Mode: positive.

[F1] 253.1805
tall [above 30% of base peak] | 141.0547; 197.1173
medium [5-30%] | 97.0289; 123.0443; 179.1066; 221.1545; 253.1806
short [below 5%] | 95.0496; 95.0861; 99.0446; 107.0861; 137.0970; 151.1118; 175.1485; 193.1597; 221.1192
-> C15H25O3+; most likely C15H24O3 as [M+H]+. No structure assigned. Observed at 5.7 min.

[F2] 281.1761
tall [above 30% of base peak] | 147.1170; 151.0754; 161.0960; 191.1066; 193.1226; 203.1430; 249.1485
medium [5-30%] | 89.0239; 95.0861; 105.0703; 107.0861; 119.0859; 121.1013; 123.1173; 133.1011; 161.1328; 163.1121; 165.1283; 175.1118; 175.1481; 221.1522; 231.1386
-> Ion formula C16H25O4+; adduct and structure open. Observed at 5.7 min.

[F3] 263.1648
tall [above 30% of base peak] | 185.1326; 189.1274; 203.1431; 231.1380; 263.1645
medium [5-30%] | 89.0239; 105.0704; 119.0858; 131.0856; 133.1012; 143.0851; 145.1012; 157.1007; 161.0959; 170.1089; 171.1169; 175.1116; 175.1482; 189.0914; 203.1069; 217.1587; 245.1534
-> Ion formula C16H23O3+; adduct and structure open. Observed at 5.7 min.

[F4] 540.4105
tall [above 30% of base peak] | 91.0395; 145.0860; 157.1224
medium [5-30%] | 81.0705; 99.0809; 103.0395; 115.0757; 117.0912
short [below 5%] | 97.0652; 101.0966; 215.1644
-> C27H58NO9+; most likely C27H54O9 as [M+NH4]+. No structure assigned. Observed at 5.7 min.
Candidates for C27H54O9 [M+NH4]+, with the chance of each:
- C=CCOCC(C)OCC(C)OCC(C)OCC(C)OCC(C)OCC(C)OCC(C)OCC(C)O (in silico), p=0.10
- CCC(C)(C)C(=O)OCCCOCCCOCCCOCCCOCCCOCCCOCCCO, p=0.08
- something else, p=0.82

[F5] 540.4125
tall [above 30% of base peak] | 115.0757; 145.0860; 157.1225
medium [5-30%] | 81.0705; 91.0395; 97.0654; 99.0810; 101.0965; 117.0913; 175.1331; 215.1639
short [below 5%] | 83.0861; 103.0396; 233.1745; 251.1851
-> C27H58NO9+; most likely C27H54O9 as [M+NH4]+. No structure assigned. Class: Organooxygen compounds. Observed at 5.7 min.
Candidates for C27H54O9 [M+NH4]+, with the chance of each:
- C=CCOCC(C)OCC(C)OCC(C)OCC(C)OCC(C)OCC(C)OCC(C)OCC(C)O (in silico), p=0.20
- something else, p=0.80

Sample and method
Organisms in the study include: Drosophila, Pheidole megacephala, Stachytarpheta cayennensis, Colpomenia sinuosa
Instrument: Q Exactive
Method: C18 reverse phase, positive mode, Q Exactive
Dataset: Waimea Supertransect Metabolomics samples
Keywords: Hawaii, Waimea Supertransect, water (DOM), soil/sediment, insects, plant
